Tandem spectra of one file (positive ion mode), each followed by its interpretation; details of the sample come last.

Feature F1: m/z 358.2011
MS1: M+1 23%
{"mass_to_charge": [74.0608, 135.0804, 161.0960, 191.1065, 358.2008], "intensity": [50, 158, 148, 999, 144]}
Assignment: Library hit: Bisphenol A diglycidyl ether; C21H24O4; [M+NH4]+; c1cc(OCC2CO2)ccc1C(C)(C)c1ccc(OCC2CO2)cc1. Retention 284 s. Collision energy 30.
Peak assignments: 358.2008: precursor; 191.1065: C12H15O2+ from *C(C)(C)c1ccc(OCC2CO2)cc1; 161.0960: C11H13O+; 135.0804: C9H11O+; 74.0608: C3H8NO+

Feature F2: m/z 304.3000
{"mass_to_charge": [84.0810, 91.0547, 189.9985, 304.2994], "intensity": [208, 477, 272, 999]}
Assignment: The ion is C21H38N+. Class: Benzene and substituted derivatives. Retention 286 s. Collision energy 30.
Peak assignments: 304.2994: precursor; 91.0547: C7H7+; 84.0810: C5H10N+

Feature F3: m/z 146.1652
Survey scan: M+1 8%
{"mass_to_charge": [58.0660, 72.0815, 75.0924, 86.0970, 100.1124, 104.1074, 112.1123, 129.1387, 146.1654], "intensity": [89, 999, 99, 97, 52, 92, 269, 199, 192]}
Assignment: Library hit: spermidine; C7H19N3; [M+H]+; NCCCCNCCCN. Retention 288 s. Collision energy 30.
Peak assignments: 146.1654: precursor; 129.1387: C7H17N2+ loss of NH3; 75.0924: C3H11N2+ loss of C4H9N; 72.0815: C4H10N+ from *CCCCN; 58.0660: C3H8N+ loss of C4H12N2

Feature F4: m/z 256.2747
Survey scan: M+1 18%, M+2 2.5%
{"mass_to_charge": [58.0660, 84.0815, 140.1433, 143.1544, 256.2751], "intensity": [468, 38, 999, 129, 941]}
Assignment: Likely formula C15H33N3 ([M+H]+, ion C15H34N3+). Retention 289 s. Collision energy 30.
Peak assignments: 256.2751: precursor; 143.1544: C8H19N2+; 140.1433: C9H18N+; 58.0660: C3H8N+
Possible structures for C15H33N3 [M+H]+ (probability): N'-(2,2,6,6-tetramethylpiperidin-4-yl)hexane-1,6-diamine, CC1(C)CC(NCCCCCCN)CC(C)(C)N1: 18%; other: 82%

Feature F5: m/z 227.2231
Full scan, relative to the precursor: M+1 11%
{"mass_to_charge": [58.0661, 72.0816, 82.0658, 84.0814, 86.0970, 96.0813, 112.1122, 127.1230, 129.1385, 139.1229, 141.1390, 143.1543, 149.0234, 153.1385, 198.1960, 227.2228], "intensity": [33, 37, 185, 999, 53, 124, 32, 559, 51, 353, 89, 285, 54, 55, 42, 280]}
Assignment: Likely formula C12H26N4 ([M+H]+, ion C12H27N4+). Retention 289 s. Collision energy 30.
Peak assignments: 227.2228: precursor; 153.1385: C9H17N2+ loss of C3H10N2; 143.1543: C8H19N2+ loss of C4H8N2; 141.1390: C8H17N2+ loss of C4H10N2; 139.1229: C8H15N2+ loss of C4H12N2; 129.1385: C7H17N2+ loss of C5H10N2; 127.1230: C7H15N2+; 96.0813: C6H10N+; 86.0970: C5H12N+; 84.0814: C5H10N+; 82.0658: C5H8N+
Possible structures for C12H26N4 [M+H]+ (probability): 1,5,9,13-tetrazacyclohexadec-13-ene, C1=NCCCNCCCNCCCNCC1: 28%; 2-[4-(1,3-diazinan-2-yl)butyl]-1,3-diazinane, C1CNC(CCCCC2NCCCN2)NC1: 6%; 1,4,8,11-tetrazabicyclo[6.6.2]hexadecane, C1CNCCN2CCCNCCN(C1)CC2: 5%; 1-[4-(1,3-diazinan-2-yl)butyl]-1,3-diazinane, C1CNC(CCCCN2CCCNC2)NC1: 3%; other: 58%

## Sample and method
Organism or sample type: Homo sapiens
Mass spectrometer: Thermo Q Exactive Orbitrap
Material: cultured CD34+-derived reticulocytes
Extract: MeOH:MeCN:H2O (5:3:2)
Method: lipidomics, positive mode
Dataset: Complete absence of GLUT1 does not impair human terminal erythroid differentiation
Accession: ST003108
